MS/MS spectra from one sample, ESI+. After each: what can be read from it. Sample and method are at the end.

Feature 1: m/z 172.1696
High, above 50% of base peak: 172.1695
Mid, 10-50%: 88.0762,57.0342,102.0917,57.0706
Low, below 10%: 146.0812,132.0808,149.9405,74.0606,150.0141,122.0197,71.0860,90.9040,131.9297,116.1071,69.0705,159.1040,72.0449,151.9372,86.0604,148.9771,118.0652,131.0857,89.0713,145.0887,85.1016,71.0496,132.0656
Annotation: Likely formula C10H21NO ([M+H]+, ion C10H22NO+). Confidence 0.92. Retention 410 s.
Chance of each structure for C10H21NO [M+H]+: Decanamide, CCCCCCCCCC(N)=O, p=0.30; N-pentylpentanamide, CCCCCNC(=O)CCCC, p=0.13; something else, p=0.57
Fragment ions: 57.0342 = C3H5O+; 57.0706 = C4H9+; 69.0705 = C5H9+; 71.0496 = C4H7O+; 71.0860 = C5H11+; 72.0449 = C3H6NO+; 74.0606 = C3H8NO+ loss of C7H14; 85.1016 = C6H13+ loss of C4H9NO; 86.0604 = C4H8NO+ loss of C6H14; 88.0762 = C4H10NO+ loss of C6H12; 102.0917 = C5H12NO+ loss of C5H10; 116.1071 = C6H14NO+ loss of C4H8; 172.1695 = precursor

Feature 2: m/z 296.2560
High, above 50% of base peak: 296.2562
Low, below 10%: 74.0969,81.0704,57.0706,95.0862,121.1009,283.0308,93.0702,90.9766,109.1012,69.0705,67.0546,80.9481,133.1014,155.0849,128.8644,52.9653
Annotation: Composition C16H35NNaO2+; not identified further. Another ion of the same compound would help confirm this. Confidence 0.98. Retention 412 s.
Fragment ions: 57.0706 = C4H9+; 67.0546 = C5H7+; 69.0705 = C5H9+; 74.0969 = C4H12N+; 81.0704 = C6H9+; 93.0702 = C7H9+; 95.0862 = C7H11+; 109.1012 = C8H13+; 121.1009 = C9H13+; 296.2562 = precursor

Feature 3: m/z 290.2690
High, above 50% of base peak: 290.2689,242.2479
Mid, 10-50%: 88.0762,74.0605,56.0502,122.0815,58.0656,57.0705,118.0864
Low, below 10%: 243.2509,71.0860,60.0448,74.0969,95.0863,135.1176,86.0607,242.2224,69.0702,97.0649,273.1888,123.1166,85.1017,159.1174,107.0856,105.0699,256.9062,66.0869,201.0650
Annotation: Composition C16H36NO3+; not identified further. Class: Organonitrogen compounds. Confidence 0.99. Retention 419 s.
Chance of each structure for C16H35NO3 [M+H]+: N,N-bis(2-hydroxyethyl)dodecan-1-amine oxide, CCCCCCCCCCCC[N+]([O-])(CCO)CCO, p=0.52; something else, p=0.48
Fragment ions: 56.0502 = C3H6N+; 57.0705 = C4H9+; 58.0656 = C3H8N+; 60.0448 = C2H6NO+; 69.0702 = C5H9+; 71.0860 = C5H11+; 74.0605 = C3H8NO+; 74.0969 = C4H12N+; 85.1017 = C6H13+; 86.0607 = C4H8NO+; 88.0762 = C4H10NO+; 95.0863 = C7H11+; 97.0649 = C6H9O+; 105.0699 = C8H9+; 107.0856 = C8H11+; 118.0864 = C5H12NO2+; 122.0815 = C4H12NO3+; 123.1166 = C9H15+; 135.1176 = C10H15+; 242.2479 = C15H32NO+ loss of CH4O2; 290.2689 = precursor

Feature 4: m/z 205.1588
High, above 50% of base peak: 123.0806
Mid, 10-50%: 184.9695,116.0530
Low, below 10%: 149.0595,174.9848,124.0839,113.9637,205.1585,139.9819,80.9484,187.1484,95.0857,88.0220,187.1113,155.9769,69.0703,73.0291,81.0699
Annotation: Composition C14H21O+; not identified further. Confidence 0.99. Retention 426 s.
Fragment ions: 95.0857 = C7H11+; 123.0806 = C8H11O+ loss of C6H10; 187.1484 = C14H19+ loss of H2O; 205.1585 = precursor

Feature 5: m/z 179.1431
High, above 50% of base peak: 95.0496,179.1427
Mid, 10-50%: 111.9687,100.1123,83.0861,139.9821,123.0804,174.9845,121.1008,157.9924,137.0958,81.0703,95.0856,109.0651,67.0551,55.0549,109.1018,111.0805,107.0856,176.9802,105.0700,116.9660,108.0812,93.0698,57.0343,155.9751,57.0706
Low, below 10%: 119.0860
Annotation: Composition C12H19O+; not identified further. Confidence 1.00. Retention 429 s.
Fragment ions: 55.0549 = C4H7+; 57.0343 = C3H5O+; 57.0706 = C4H9+; 67.0551 = C5H7+; 81.0703 = C6H9+ loss of C6H10O; 83.0861 = C6H11+ loss of C6H8O; 93.0698 = C7H9+ loss of C5H10O; 95.0496 = C6H7O+ loss of C6H12; 95.0856 = C7H11+ loss of C5H8O; 105.0700 = C8H9+ loss of C4H10O; 107.0856 = C8H11+ loss of C4H8O; 109.0651 = C7H9O+ loss of C5H10; 109.1018 = C8H13+ loss of C4H6O; 111.0805 = C7H11O+ loss of C5H8; 119.0860 = C9H11+ loss of C3H8O; 121.1008 = C9H13+ loss of C3H6O; 123.0804 = C8H11O+ loss of C4H8; 137.0958 = C9H13O+ loss of C3H6; 179.1427 = precursor

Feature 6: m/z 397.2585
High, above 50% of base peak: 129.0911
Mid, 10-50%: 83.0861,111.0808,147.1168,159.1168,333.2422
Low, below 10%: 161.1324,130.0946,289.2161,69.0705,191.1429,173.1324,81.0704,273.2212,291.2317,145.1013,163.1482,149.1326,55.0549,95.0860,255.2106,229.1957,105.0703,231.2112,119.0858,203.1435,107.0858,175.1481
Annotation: Best ion formula, uncertain: C22H37O6+. Confidence 0.78. Retention 431 s.
Fragment ions: 55.0549 = C4H7+; 69.0705 = C5H9+; 81.0704 = C6H9+; 83.0861 = C6H11+; 95.0860 = C7H11+; 105.0703 = C8H9+; 107.0858 = C8H11+; 111.0808 = C7H11O+; 119.0858 = C9H11+; 129.0911 = C7H13O2+; 145.1013 = C11H13+; 147.1168 = C11H15+; 149.1326 = C11H17+; 159.1168 = C12H15+; 161.1324 = C12H17+; 163.1482 = C12H19+; 173.1324 = C13H17+; 175.1481 = C13H19+; 191.1429 = C13H19O+; 203.1435 = C14H19O+; 229.1957 = C17H25+; 231.2112 = C17H27+; 255.2106 = C19H27+; 273.2212 = C19H29O+; 289.2161 = C19H29O2+; 291.2317 = C19H31O2+; 333.2422 = C21H33O3+ loss of CH2O2 + H2O

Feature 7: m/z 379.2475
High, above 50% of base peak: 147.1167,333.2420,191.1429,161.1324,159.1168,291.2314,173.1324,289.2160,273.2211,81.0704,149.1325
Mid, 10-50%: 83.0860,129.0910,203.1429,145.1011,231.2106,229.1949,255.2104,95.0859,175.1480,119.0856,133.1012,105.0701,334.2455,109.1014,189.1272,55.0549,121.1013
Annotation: Likely formula C22H34O5 ([M+H]+, ion C22H35O5+). Confidence 0.96. Retention 432 s.
Fragment ions: 55.0549 = C4H7+; 81.0704 = C6H9+; 83.0860 = C6H11+; 95.0859 = C7H11+; 105.0701 = C8H9+; 109.1014 = C8H13+; 119.0856 = C9H11+; 121.1013 = C9H13+; 129.0910 = C7H13O2+; 133.1012 = C10H13+; 145.1011 = C11H13+; 147.1167 = C11H15+; 149.1325 = C11H17+; 159.1168 = C12H15+; 161.1324 = C12H17+; 173.1324 = C13H17+; 175.1480 = C13H19+; 189.1272 = C13H17O+; 191.1429 = C13H19O+; 203.1429 = C14H19O+; 229.1949 = C17H25+; 231.2106 = C17H27+; 255.2104 = C19H27+; 273.2211 = C19H29O+; 289.2160 = C19H29O2+ loss of C3H6O3

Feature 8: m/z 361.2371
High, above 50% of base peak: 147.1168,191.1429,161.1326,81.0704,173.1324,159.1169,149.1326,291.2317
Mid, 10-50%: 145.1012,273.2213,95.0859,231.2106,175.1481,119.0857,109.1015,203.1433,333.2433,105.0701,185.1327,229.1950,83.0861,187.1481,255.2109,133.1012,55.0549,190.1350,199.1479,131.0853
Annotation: Composition C22H33O4+; not identified further. Confidence 1.00. Retention 433 s.
Fragment ions: 55.0549 = C4H7+; 81.0704 = C6H9+; 83.0861 = C6H11+; 95.0859 = C7H11+; 105.0701 = C8H9+; 109.1015 = C8H13+; 119.0857 = C9H11+; 131.0853 = C10H11+; 133.1012 = C10H13+; 145.1012 = C11H13+; 147.1168 = C11H15+; 149.1326 = C11H17+; 159.1169 = C12H15+; 161.1326 = C12H17+; 173.1324 = C13H17+; 175.1481 = C13H19+; 185.1327 = C14H17+; 187.1481 = C14H19+; 190.1350 = C13H18O+•; 191.1429 = C13H19O+; 199.1479 = C15H19+; 203.1433 = C14H19O+; 229.1950 = C17H25+; 231.2106 = C17H27+; 255.2109 = C19H27+; 273.2213 = C19H29O+ loss of C3H4O3; 291.2317 = C19H31O2+ loss of C3H2O2; 333.2433 = C21H33O3+ loss of CO

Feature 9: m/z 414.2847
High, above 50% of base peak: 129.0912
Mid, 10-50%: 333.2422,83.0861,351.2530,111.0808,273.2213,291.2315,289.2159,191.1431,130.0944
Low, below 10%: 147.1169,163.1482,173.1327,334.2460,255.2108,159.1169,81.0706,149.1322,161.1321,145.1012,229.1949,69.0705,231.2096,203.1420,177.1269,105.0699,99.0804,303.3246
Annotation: Likely formula C22H36O6 ([M+NH4]+, ion C22H40NO6+). Confidence 0.96. Retention 434 s.
Fragment ions: 69.0705 = C5H9+; 81.0706 = C6H9+; 83.0861 = C6H11+; 111.0808 = C7H11O+; 129.0912 = C7H13O2+; 145.1012 = C11H13+; 147.1169 = C11H15+; 149.1322 = C11H17+; 159.1169 = C12H15+; 161.1321 = C12H17+; 163.1482 = C12H19+; 173.1327 = C13H17+; 191.1431 = C13H19O+; 255.2108 = C19H27+; 273.2213 = C19H29O+; 289.2159 = C19H29O2+; 333.2422 = C21H33O3+ loss of CH7NO3; 351.2530 = C21H35O4+ loss of CH5NO2

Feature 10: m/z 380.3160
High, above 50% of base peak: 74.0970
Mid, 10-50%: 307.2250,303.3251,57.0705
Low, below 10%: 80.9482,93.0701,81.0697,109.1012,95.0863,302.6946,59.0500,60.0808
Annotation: Composition C23H42NO3+; not identified further. Confidence 0.92. Retention 446 s.
Fragment ions: 57.0705 = C4H9+; 74.0970 = C4H12N+; 81.0697 = C6H9+; 93.0701 = C7H9+; 109.1012 = C8H13+

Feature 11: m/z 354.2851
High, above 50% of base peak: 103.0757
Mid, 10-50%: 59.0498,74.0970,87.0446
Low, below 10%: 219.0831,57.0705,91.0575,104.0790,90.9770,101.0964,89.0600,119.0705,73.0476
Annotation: Likely formula C17H36O6 ([M+NH4]+, ion C17H40NO6+). Class: Organooxygen compounds. Confidence 0.92. Retention 462 s.
Chance of each structure for C17H36O6 [M+NH4]+: CCCCOCCOCCOCOCCOCCOCCCC, p=0.42; something else, p=0.58
Fragment ions: 57.0705 = C4H9+; 59.0498 = C3H7O+; 87.0446 = C4H7O2+; 101.0964 = C6H13O+; 103.0757 = C5H11O2+

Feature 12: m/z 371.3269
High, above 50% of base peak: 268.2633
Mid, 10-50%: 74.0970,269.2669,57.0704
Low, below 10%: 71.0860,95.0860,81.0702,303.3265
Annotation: Tentative: Myristamidopropyl betaine (C21H43N2O3, [M]+), CCCCCCCCCCCCCC(=O)NCCC[N+](C)(C)CC(=O)O, or a close isomer. Chain isomers are possible. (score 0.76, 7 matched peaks). Retention 469 s.
Fragment ions: 57.0704 = C4H9+; 71.0860 = C5H11+; 81.0702 = C6H9+; 95.0860 = C7H11+; 268.2633 = C17H34NO+

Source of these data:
Source given for the study: environmental samples
Acquired on: Q Exactive HF
Preparation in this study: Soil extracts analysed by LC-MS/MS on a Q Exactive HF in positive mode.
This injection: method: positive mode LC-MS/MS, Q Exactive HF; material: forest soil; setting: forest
Dataset: Tuebingen Forest Soil Meta-Metabolome
